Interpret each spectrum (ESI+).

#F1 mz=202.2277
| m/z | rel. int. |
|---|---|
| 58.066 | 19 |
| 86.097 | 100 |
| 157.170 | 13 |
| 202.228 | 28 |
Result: Ion formula C11H28N3+; adduct and structure open. Class: Organonitrogen compounds. Elutes at 1.9 min.
Candidates for C11H27N3 [M+H]+, with the chance of each: 2,6,10-Trimethyl-2,6,10-triazaundecane, CN(C)CCCN(C)CCCN(C)C 0.51; none of these 0.49
Assigned peaks: 58.066 = C3H8N+ (C8H20N2 lost); 86.097 = C5H12N+ (C6H16N2 lost); 157.170 = C9H21N2+ (C2H7N lost); 202.228 = C11H28N3+ (precursor)

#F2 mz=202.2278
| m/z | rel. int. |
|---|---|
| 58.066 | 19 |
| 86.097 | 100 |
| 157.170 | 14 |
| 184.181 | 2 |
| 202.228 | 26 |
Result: Ion formula C11H28N3+; adduct and structure open. Class: Organonitrogen compounds. Elutes at 1.9 min.
Candidates for C11H27N3 [M+H]+, with the chance of each: 2,6,10-Trimethyl-2,6,10-triazaundecane, CN(C)CCCN(C)CCCN(C)C 0.51; none of these 0.49
Assigned peaks: 58.066 = C3H8N+ (C8H20N2 lost); 86.097 = C5H12N+ (C6H16N2 lost); 157.170 = C9H21N2+ (C2H7N lost); 202.228 = C11H28N3+ (precursor)

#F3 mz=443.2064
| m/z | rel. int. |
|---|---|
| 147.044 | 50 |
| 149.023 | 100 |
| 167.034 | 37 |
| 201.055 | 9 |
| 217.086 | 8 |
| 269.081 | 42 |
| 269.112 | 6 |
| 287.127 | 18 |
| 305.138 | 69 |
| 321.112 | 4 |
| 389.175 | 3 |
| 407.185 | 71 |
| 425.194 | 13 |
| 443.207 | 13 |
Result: Likely formula C25H30O7 ([M+H]+, ion C25H31O7+). Elutes at 2.0 min.
Assigned peaks: 147.044 = C9H7O2+; 149.023 = C8H5O3+; 167.034 = C8H7O4+; 201.055 = C12H9O3+; 217.086 = C13H13O3+; 269.081 = C16H13O4+ (C9H18O3 lost); 407.185 = C25H27O5+ (2 H2O lost); 443.207 = C25H31O7+ (precursor)

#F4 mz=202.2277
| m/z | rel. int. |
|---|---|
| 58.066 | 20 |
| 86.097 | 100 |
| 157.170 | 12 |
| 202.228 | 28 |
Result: Ion formula C11H28N3+; adduct and structure open. Class: Organonitrogen compounds. Elutes at 2.0 min.
Candidates for C11H27N3 [M+H]+, with the chance of each: 2,6,10-Trimethyl-2,6,10-triazaundecane, CN(C)CCCN(C)CCCN(C)C 0.51; none of these 0.49
Assigned peaks: 58.066 = C3H8N+ (C8H20N2 lost); 86.097 = C5H12N+ (C6H16N2 lost); 157.170 = C9H21N2+ (C2H7N lost); 202.228 = C11H28N3+ (precursor)

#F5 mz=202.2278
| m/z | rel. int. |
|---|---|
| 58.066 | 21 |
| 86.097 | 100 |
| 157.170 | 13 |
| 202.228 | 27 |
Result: Ion formula C11H28N3+; adduct and structure open. Class: Organonitrogen compounds. Elutes at 2.0 min.
Candidates for C11H27N3 [M+H]+, with the chance of each: 2,6,10-Trimethyl-2,6,10-triazaundecane, CN(C)CCCN(C)CCCN(C)C 0.51; none of these 0.49
Assigned peaks: 58.066 = C3H8N+ (C8H20N2 lost); 86.097 = C5H12N+ (C6H16N2 lost); 157.170 = C9H21N2+ (C2H7N lost); 202.228 = C11H28N3+ (precursor)

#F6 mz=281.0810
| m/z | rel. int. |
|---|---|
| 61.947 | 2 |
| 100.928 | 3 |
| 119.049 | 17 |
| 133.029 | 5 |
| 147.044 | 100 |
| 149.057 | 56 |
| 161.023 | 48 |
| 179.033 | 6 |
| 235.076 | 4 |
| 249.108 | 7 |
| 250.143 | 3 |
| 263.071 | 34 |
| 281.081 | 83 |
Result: Likely formula C17H12O4 ([M+H]+, ion C17H13O4+). Class: Linear 1,3-diarylpropanoids. Elutes at 2.1 min.
Candidates for C17H12O4 [M+H]+, with the chance of each: O=C(C=Cc1ccc(O)cc1)c1ccc2occc2c1O 0.18; Furano(2'',3'',7,6)-4'-hydroxyflavanone, O=C1CC(c2ccc(O)cc2)Oc2cc3occc3cc21 0.06; none of these 0.76
Assigned peaks: 119.049 = C8H7O+ (C9H6O3 lost); 133.029 = C8H5O2+ (C9H8O2 lost); 147.044 = C9H7O2+ (C8H6O2 lost); 161.023 = C9H5O3+ (C8H8O lost); 263.071 = C17H11O3+ (H2O lost); 281.081 = C17H13O4+ (precursor)

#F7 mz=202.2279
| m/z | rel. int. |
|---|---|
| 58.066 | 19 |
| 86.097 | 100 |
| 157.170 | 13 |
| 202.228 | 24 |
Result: Ion formula C11H28N3+; adduct and structure open. Class: Organonitrogen compounds. Elutes at 2.1 min.
Candidates for C11H27N3 [M+H]+, with the chance of each: 2,6,10-Trimethyl-2,6,10-triazaundecane, CN(C)CCCN(C)CCCN(C)C 0.51; none of these 0.49
Assigned peaks: 58.066 = C3H8N+ (C8H20N2 lost); 86.097 = C5H12N+ (C6H16N2 lost); 157.170 = C9H21N2+ (C2H7N lost); 202.228 = C11H28N3+ (precursor)

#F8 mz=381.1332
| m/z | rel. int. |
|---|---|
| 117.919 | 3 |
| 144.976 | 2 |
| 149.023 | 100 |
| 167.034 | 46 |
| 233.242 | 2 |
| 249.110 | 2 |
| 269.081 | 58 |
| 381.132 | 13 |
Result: Unknown. Elutes at 2.1 min.

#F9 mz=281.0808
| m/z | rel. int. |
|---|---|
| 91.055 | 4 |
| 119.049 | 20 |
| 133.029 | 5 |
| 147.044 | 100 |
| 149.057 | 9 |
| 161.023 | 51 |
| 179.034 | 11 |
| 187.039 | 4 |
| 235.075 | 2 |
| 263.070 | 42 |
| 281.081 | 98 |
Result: Ion formula C17H13O4+; adduct and structure open. Class: Linear 1,3-diarylpropanoids. Elutes at 2.1 min.
Assigned peaks: 119.049 = C8H7O+ (C9H6O3 lost); 133.029 = C8H5O2+ (C9H8O2 lost); 147.044 = C9H7O2+ (C8H6O2 lost); 161.023 = C9H5O3+ (C8H8O lost); 179.034 = C9H7O4+ (C8H6 lost); 263.070 = C17H11O3+ (H2O lost); 281.081 = C17H13O4+ (precursor)

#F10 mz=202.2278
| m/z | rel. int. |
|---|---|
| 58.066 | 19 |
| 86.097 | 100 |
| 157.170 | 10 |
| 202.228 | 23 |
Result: Ion formula C11H28N3+; adduct and structure open. Class: Organonitrogen compounds. Elutes at 2.1 min.
Candidates for C11H27N3 [M+H]+, with the chance of each: 2,6,10-Trimethyl-2,6,10-triazaundecane, CN(C)CCCN(C)CCCN(C)C 0.51; none of these 0.49
Assigned peaks: 58.066 = C3H8N+ (C8H20N2 lost); 86.097 = C5H12N+ (C6H16N2 lost); 157.170 = C9H21N2+ (C2H7N lost); 202.228 = C11H28N3+ (precursor)

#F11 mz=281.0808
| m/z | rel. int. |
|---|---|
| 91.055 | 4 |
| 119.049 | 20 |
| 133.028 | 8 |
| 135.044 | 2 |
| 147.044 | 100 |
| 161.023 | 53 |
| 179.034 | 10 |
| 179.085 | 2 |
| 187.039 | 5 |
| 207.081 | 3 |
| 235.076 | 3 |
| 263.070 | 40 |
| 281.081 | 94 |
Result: Ion formula C17H13O4+; adduct and structure open. Class: Linear 1,3-diarylpropanoids. Elutes at 2.2 min.
Assigned peaks: 119.049 = C8H7O+ (C9H6O3 lost); 133.028 = C8H5O2+ (C9H8O2 lost); 147.044 = C9H7O2+ (C8H6O2 lost); 161.023 = C9H5O3+ (C8H8O lost); 179.034 = C9H7O4+ (C8H6 lost); 187.039 = C11H7O3+ (C6H6O lost); 263.070 = C17H11O3+ (H2O lost); 281.081 = C17H13O4+ (precursor)

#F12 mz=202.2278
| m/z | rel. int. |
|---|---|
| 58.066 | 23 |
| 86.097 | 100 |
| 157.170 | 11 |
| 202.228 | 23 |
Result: Ion formula C11H28N3+; adduct and structure open. Class: Organonitrogen compounds. Elutes at 2.2 min.
Candidates for C11H27N3 [M+H]+, with the chance of each: 2,6,10-Trimethyl-2,6,10-triazaundecane, CN(C)CCCN(C)CCCN(C)C 0.51; none of these 0.49
Assigned peaks: 58.066 = C3H8N+ (C8H20N2 lost); 86.097 = C5H12N+ (C6H16N2 lost); 157.170 = C9H21N2+ (C2H7N lost); 202.228 = C11H28N3+ (precursor)

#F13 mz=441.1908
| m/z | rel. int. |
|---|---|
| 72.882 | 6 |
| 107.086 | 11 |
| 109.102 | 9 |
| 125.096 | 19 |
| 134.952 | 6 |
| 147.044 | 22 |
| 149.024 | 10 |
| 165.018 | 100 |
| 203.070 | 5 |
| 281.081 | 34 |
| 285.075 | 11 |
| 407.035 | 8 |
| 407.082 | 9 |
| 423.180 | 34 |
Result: Ion formula C25H29O7+; adduct and structure open. Elutes at 2.2 min.
Assigned peaks: 107.086 = C8H11+; 109.102 = C8H13+; 125.096 = C8H13O+; 147.044 = C9H7O2+; 149.024 = C8H5O3+; 165.018 = C8H5O4+; 203.070 = C12H11O3+

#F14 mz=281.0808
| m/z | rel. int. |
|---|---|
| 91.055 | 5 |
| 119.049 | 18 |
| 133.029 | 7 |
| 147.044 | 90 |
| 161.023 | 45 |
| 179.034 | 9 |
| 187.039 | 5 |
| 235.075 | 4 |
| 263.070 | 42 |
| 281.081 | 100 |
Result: Likely formula C17H12O4 ([M+H]+, ion C17H13O4+). Class: Linear 1,3-diarylpropanoids. Elutes at 2.2 min.
Candidates for C17H12O4 [M+H]+, with the chance of each: O=C(C=Cc1ccc(O)cc1)c1ccc2occc2c1O 0.18; Furano(2'',3'',7,6)-4'-hydroxyflavanone, O=C1CC(c2ccc(O)cc2)Oc2cc3occc3cc21 0.06; none of these 0.76
Assigned peaks: 91.055 = C7H7+ (C10H6O4 lost); 119.049 = C8H7O+ (C9H6O3 lost); 133.029 = C8H5O2+ (C9H8O2 lost); 147.044 = C9H7O2+ (C8H6O2 lost); 161.023 = C9H5O3+ (C8H8O lost); 179.034 = C9H7O4+ (C8H6 lost); 187.039 = C11H7O3+ (C6H6O lost); 235.075 = C16H11O2+ (CH2O2 lost); 263.070 = C17H11O3+ (H2O lost); 281.081 = C17H13O4+ (precursor)

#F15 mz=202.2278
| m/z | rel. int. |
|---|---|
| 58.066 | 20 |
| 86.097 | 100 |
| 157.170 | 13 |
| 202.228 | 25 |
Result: Ion formula C11H28N3+; adduct and structure open. Class: Organonitrogen compounds. Elutes at 2.2 min.
Candidates for C11H27N3 [M+H]+, with the chance of each: 2,6,10-Trimethyl-2,6,10-triazaundecane, CN(C)CCCN(C)CCCN(C)C 0.51; none of these 0.49
Assigned peaks: 58.066 = C3H8N+ (C8H20N2 lost); 86.097 = C5H12N+ (C6H16N2 lost); 157.170 = C9H21N2+ (C2H7N lost); 202.228 = C11H28N3+ (precursor)

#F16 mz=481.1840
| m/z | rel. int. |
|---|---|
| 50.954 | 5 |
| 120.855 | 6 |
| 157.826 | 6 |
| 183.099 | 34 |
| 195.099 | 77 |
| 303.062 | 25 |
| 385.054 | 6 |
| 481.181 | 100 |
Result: No annotation. Elutes at 2.2 min.

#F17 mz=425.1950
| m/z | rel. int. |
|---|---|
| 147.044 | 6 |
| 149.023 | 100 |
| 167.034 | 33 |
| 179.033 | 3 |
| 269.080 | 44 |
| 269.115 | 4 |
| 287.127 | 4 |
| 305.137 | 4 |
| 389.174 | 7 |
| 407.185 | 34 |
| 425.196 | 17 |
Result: Likely formula C25H28O6 ([M+H]+, ion C25H29O6+). Elutes at 2.3 min.
Candidates for C25H28O6 [M+H]+, with the chance of each: C=C(C)C1CCC(C)(C(O)Cc2c(O)ccc(C(=O)C=Cc3ccc(O)cc3)c2O)O1 0.06; C=C(C)C(O)CCC1(C)Oc2ccc3c(c2CC1O)OC(c1ccc(O)cc1)CC3=O (in silico) 0.04; none of these 0.90
Assigned peaks: 147.044 = C9H7O2+; 149.023 = C8H5O3+; 167.034 = C8H7O4+; 425.196 = C25H29O6+ (precursor)

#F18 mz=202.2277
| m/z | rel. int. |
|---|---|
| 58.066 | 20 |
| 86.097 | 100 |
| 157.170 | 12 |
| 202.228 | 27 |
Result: Ion formula C11H28N3+; adduct and structure open. Class: Organonitrogen compounds. Elutes at 2.3 min.
Candidates for C11H27N3 [M+H]+, with the chance of each: 2,6,10-Trimethyl-2,6,10-triazaundecane, CN(C)CCCN(C)CCCN(C)C 0.51; none of these 0.49
Assigned peaks: 58.066 = C3H8N+ (C8H20N2 lost); 86.097 = C5H12N+ (C6H16N2 lost); 157.170 = C9H21N2+ (C2H7N lost); 202.228 = C11H28N3+ (precursor)

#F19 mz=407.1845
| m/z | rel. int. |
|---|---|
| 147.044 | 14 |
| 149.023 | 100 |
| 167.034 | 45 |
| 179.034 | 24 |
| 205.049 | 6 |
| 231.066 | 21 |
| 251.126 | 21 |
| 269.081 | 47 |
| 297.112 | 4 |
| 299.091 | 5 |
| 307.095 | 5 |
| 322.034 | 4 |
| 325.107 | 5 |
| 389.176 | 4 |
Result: Ion formula C25H27O5+; adduct and structure open. Elutes at 2.3 min.
Assigned peaks: 147.044 = C9H7O2+; 149.023 = C8H5O3+; 167.034 = C8H7O4+; 179.034 = C9H7O4+; 205.049 = C11H9O4+; 231.066 = C13H11O4+ (C12H16O lost); 269.081 = C16H13O4+ (C9H14O lost); 389.176 = C25H25O4+ (H2O lost)

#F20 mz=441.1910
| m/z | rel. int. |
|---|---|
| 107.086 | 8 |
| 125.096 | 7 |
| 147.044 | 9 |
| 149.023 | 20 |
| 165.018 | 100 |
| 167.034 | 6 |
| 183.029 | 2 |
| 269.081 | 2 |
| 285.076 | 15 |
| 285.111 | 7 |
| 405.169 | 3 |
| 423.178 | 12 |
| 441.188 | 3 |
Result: Ion formula C25H29O7+; adduct and structure open. Elutes at 2.3 min.
Assigned peaks: 107.086 = C8H11+; 125.096 = C8H13O+; 147.044 = C9H7O2+; 149.023 = C8H5O3+; 165.018 = C8H5O4+; 167.034 = C8H7O4+; 285.076 = C16H13O5+ (C9H16O2 lost); 441.188 = C25H29O7+ (precursor)

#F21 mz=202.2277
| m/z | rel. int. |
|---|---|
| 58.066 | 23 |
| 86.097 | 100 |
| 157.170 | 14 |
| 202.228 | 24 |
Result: Ion formula C11H28N3+; adduct and structure open. Class: Organonitrogen compounds. Elutes at 2.3 min.
Candidates for C11H27N3 [M+H]+, with the chance of each: 2,6,10-Trimethyl-2,6,10-triazaundecane, CN(C)CCCN(C)CCCN(C)C 0.51; none of these 0.49
Assigned peaks: 58.066 = C3H8N+ (C8H20N2 lost); 86.097 = C5H12N+ (C6H16N2 lost); 157.170 = C9H21N2+ (C2H7N lost); 202.228 = C11H28N3+ (precursor)

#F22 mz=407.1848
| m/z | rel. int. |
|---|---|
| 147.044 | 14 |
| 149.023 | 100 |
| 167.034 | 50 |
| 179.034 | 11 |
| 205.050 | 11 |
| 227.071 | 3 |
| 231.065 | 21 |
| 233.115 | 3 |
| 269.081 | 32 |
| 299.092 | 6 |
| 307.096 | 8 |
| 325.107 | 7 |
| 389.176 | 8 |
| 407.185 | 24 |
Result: Ion formula C25H27O5+; adduct and structure open. Elutes at 2.4 min.
Assigned peaks: 147.044 = C9H7O2+; 149.023 = C8H5O3+; 167.034 = C8H7O4+; 179.034 = C9H7O4+; 205.050 = C11H9O4+; 231.065 = C13H11O4+ (C12H16O lost); 269.081 = C16H13O4+ (C9H14O lost); 299.092 = C17H15O5+ (C8H12 lost); 325.107 = C19H17O5+ (C6H10 lost); 389.176 = C25H25O4+ (H2O lost); 407.185 = C25H27O5+ (precursor)

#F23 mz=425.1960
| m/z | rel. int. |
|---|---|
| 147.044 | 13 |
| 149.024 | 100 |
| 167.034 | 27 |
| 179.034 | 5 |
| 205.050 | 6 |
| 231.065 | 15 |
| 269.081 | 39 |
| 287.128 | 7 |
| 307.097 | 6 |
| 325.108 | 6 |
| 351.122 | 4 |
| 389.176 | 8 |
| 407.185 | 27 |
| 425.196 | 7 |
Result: Likely formula C25H28O6 ([M+H]+, ion C25H29O6+). Elutes at 2.4 min.
Candidates for C25H28O6 [M+H]+, with the chance of each: C=C(C)C1CCC(C)(C(O)Cc2c(O)ccc(C(=O)C=Cc3ccc(O)cc3)c2O)O1 0.06; C=C(C)C(O)CCC1(C)Oc2ccc3c(c2CC1O)OC(c1ccc(O)cc1)CC3=O (in silico) 0.04; none of these 0.90
Assigned peaks: 147.044 = C9H7O2+; 149.024 = C8H5O3+; 167.034 = C8H7O4+; 179.034 = C9H7O4+; 205.050 = C11H9O4+; 231.065 = C13H11O4+ (C12H18O2 lost); 269.081 = C16H13O4+ (C9H16O2 lost); 287.128 = C17H19O4+ (C8H10O2 lost); 307.097 = C19H15O4+ (C6H14O2 lost); 325.108 = C19H17O5+ (C6H12O lost); 389.176 = C25H25O4+ (2 H2O lost); 425.196 = C25H29O6+ (precursor)

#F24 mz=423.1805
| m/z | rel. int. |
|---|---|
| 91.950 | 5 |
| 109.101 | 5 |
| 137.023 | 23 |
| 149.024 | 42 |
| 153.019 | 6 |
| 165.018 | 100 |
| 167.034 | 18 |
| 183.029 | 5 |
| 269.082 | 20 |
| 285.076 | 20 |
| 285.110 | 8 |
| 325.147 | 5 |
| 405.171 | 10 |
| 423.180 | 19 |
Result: Ion formula probably C25H27O6+. Elutes at 2.4 min.
Assigned peaks: 109.101 = C8H13+; 137.023 = C7H5O3+; 149.024 = C8H5O3+; 153.019 = C7H5O4+; 165.018 = C8H5O4+; 167.034 = C8H7O4+; 183.029 = C8H7O5+; 269.082 = C16H13O4+ (C9H14O2 lost); 285.076 = C16H13O5+ (C9H14O lost); 405.171 = C25H25O5+ (H2O lost); 423.180 = C25H27O6+ (precursor)

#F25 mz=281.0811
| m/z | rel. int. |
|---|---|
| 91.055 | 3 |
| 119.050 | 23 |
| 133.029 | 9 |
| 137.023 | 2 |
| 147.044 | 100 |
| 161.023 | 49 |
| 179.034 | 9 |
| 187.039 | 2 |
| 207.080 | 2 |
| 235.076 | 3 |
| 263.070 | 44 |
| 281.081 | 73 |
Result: Ion formula C17H13O4+; adduct and structure open. Class: Linear 1,3-diarylpropanoids. Elutes at 2.4 min.
Assigned peaks: 119.050 = C8H7O+ (C9H6O3 lost); 133.029 = C8H5O2+ (C9H8O2 lost); 147.044 = C9H7O2+ (C8H6O2 lost); 161.023 = C9H5O3+ (C8H8O lost); 179.034 = C9H7O4+ (C8H6 lost); 281.081 = C17H13O4+ (precursor)

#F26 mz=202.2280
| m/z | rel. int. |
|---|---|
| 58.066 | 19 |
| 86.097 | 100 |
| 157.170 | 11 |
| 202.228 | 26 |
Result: Ion formula C11H28N3+; adduct and structure open. Class: Organonitrogen compounds. Elutes at 2.4 min.
Candidates for C11H27N3 [M+H]+, with the chance of each: 2,6,10-Trimethyl-2,6,10-triazaundecane, CN(C)CCCN(C)CCCN(C)C 0.51; none of these 0.49
Assigned peaks: 58.066 = C3H8N+ (C8H20N2 lost); 86.097 = C5H12N+ (C6H16N2 lost); 157.170 = C9H21N2+ (C2H7N lost); 202.228 = C11H28N3+ (precursor)

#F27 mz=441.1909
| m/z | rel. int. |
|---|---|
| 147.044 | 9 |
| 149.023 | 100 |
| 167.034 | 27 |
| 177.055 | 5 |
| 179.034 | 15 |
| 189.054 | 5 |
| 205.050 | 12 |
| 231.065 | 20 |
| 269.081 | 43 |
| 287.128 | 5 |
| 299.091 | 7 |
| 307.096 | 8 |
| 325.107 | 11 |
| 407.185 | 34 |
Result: Likely formula C25H28O7 ([M+H]+, ion C25H29O7+). Elutes at 2.4 min.
Assigned peaks: 147.044 = C9H7O2+; 149.023 = C8H5O3+; 167.034 = C8H7O4+; 177.055 = C10H9O3+; 179.034 = C9H7O4+; 189.054 = C11H9O3+; 205.050 = C11H9O4+; 231.065 = C13H11O4+; 269.081 = C16H13O4+ (C9H16O3 lost); 299.091 = C17H15O5+ (C8H14O2 lost); 325.107 = C19H17O5+ (C6H12O2 lost)

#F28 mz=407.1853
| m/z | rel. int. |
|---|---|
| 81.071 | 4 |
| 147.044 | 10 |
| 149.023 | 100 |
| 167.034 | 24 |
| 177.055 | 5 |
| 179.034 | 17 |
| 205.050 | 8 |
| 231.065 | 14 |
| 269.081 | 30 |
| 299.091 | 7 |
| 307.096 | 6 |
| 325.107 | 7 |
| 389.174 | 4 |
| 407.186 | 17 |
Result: Ion formula C25H27O5+; adduct and structure open. Possibly an in-source product of F23. Elutes at 2.4 min.
Assigned peaks: 81.071 = C6H9+; 147.044 = C9H7O2+; 149.023 = C8H5O3+; 167.034 = C8H7O4+; 177.055 = C10H9O3+; 179.034 = C9H7O4+; 205.050 = C11H9O4+; 231.065 = C13H11O4+ (C12H16O lost); 269.081 = C16H13O4+ (C9H14O lost); 299.091 = C17H15O5+ (C8H12 lost); 325.107 = C19H17O5+ (C6H10 lost); 407.186 = C25H27O5+ (precursor)

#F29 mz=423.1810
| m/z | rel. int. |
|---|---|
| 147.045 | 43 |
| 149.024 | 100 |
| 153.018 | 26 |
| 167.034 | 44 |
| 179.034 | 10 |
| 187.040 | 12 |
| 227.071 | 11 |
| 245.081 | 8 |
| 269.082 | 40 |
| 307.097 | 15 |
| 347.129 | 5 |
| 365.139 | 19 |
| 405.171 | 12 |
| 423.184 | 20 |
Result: Ion formula C25H27O6+; adduct and structure open. Elutes at 2.4 min.
Assigned peaks: 147.045 = C9H7O2+; 149.024 = C8H5O3+; 153.018 = C7H5O4+; 167.034 = C8H7O4+; 179.034 = C9H7O4+; 187.040 = C11H7O3+; 227.071 = C14H11O3+ (C11H16O3 lost); 245.081 = C14H13O4+ (C11H14O2 lost); 269.082 = C16H13O4+ (C9H14O2 lost); 307.097 = C19H15O4+ (C6H12O2 lost); 347.129 = C22H19O4+ (C3H8O2 lost); 365.139 = C22H21O5+ (C3H6O lost); 405.171 = C25H25O5+ (H2O lost); 423.184 = C25H27O6+ (precursor)

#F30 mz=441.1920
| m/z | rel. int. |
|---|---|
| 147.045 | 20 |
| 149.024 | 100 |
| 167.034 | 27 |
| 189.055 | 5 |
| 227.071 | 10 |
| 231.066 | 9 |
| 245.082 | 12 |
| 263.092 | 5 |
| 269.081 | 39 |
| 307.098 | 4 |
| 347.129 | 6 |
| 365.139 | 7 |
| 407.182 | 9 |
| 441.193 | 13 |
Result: Likely formula C25H28O7 ([M+H]+, ion C25H29O7+). Elutes at 2.4 min.
Assigned peaks: 147.045 = C9H7O2+; 149.024 = C8H5O3+; 167.034 = C8H7O4+; 189.055 = C11H9O3+; 227.071 = C14H11O3+; 231.066 = C13H11O4+; 245.082 = C14H13O4+ (C11H16O3 lost); 263.092 = C14H15O5+ (C11H14O2 lost); 269.081 = C16H13O4+ (C9H16O3 lost); 307.098 = C19H15O4+ (C6H14O3 lost); 347.129 = C22H19O4+ (C3H10O3 lost); 365.139 = C22H21O5+ (C3H8O2 lost); 441.193 = C25H29O7+ (precursor)

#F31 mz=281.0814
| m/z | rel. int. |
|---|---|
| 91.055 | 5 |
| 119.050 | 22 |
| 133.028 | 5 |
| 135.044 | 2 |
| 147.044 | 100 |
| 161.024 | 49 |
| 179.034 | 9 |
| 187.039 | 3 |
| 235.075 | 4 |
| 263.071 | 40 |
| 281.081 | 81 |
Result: Ion formula C17H13O4+; adduct and structure open. Class: Linear 1,3-diarylpropanoids. Elutes at 2.4 min.
Assigned peaks: 91.055 = C7H7+ (C10H6O4 lost); 119.050 = C8H7O+ (C9H6O3 lost); 133.028 = C8H5O2+ (C9H8O2 lost); 147.044 = C9H7O2+ (C8H6O2 lost); 161.024 = C9H5O3+ (C8H8O lost); 179.034 = C9H7O4+ (C8H6 lost); 263.071 = C17H11O3+ (H2O lost); 281.081 = C17H13O4+ (precursor)

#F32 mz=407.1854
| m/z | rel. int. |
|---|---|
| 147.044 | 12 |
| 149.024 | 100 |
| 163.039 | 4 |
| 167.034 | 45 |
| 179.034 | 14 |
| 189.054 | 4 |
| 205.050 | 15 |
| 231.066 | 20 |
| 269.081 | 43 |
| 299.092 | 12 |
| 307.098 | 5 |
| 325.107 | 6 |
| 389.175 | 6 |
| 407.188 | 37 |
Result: Ion formula C25H27O5+; adduct and structure open. Elutes at 2.5 min.
Assigned peaks: 147.044 = C9H7O2+; 149.024 = C8H5O3+; 163.039 = C9H7O3+; 167.034 = C8H7O4+; 179.034 = C9H7O4+; 205.050 = C11H9O4+; 231.066 = C13H11O4+ (C12H16O lost); 269.081 = C16H13O4+ (C9H14O lost); 299.092 = C17H15O5+ (C8H12 lost); 307.098 = C19H15O4+ (C6H12O lost); 389.175 = C25H25O4+ (H2O lost); 407.188 = C25H27O5+ (precursor)

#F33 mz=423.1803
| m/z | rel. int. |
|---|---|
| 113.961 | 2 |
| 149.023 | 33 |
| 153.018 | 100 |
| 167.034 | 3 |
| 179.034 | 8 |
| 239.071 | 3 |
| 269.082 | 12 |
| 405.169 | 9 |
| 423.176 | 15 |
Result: Ion formula C25H27O6+; adduct and structure open. Class: Flavonoids. Elutes at 2.5 min.
Assigned peaks: 149.023 = C8H5O3+; 153.018 = C7H5O4+; 179.034 = C9H7O4+; 269.082 = C16H13O4+ (C9H14O2 lost)

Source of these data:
Organism or sample type: Baliospermum solanifolium
MS platform: Q Exactive
Extract: ethyl acetate (100%)
Material: leaves
Method: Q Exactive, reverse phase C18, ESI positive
Data set: sdiv ecometabolomics toydataset
Keywords: ecometabolomics
